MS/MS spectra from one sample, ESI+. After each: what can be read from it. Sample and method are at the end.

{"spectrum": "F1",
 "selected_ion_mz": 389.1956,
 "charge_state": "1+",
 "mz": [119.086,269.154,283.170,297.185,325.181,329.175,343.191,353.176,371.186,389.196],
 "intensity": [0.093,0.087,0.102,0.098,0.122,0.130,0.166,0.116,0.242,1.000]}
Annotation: Ion formula C22H29O6+; adduct and structure open. Estimated probability 1.00. RT = 7.7 min.
Peak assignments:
  119.086 C9H11+
  269.154 C18H21O2+ (loss of C4H8O4)
  283.170 C19H23O2+ (loss of C3H6O4)
  297.185 C20H25O2+ (loss of C2H4O4)
  325.181 C21H25O3+ (loss of CH2O2 + H2O)
  329.175 C20H25O4+ (loss of C2H4O2)
  343.191 C21H27O4+ (loss of CH2O2)
  353.176 C22H25O4+ (loss of 2 H2O)
  371.186 C22H27O5+ (loss of H2O)
  389.196 precursor

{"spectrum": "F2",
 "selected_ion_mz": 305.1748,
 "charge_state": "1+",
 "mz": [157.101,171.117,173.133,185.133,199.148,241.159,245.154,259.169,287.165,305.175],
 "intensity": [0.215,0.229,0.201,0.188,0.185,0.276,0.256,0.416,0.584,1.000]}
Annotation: Ion formula C18H25O4+; adduct and structure open. Estimated probability 1.00. RT = 7.7 min.
Peak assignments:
  157.101 C12H13+ (loss of C6H12O4)
  171.117 C13H15+ (loss of C5H10O4)
  173.133 C13H17+ (loss of C5H8O4)
  185.133 C14H17+ (loss of C4H8O4)
  199.148 C15H19+ (loss of C3H6O4)
  241.159 C17H21O+ (loss of CH2O2 + H2O)
  245.154 C16H21O2+ (loss of C2H4O2)
  259.169 C17H23O2+ (loss of CH2O2)
  287.165 C18H23O3+ (loss of H2O)
  305.175 precursor

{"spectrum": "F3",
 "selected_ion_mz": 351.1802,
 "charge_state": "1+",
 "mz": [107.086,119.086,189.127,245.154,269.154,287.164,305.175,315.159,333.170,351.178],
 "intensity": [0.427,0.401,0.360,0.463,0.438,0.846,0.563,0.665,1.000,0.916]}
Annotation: No confident match or formula. RT = 7.7 min

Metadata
Source given for the study: environmental samples
Acquired on: Q Exactive
Study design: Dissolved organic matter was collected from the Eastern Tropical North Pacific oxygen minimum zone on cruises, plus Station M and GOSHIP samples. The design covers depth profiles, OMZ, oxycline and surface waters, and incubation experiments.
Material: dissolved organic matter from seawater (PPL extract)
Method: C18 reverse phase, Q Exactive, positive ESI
Extract: solid phase extraction (PPL), methanol
Project: Lab ETNP 2017 and 2018
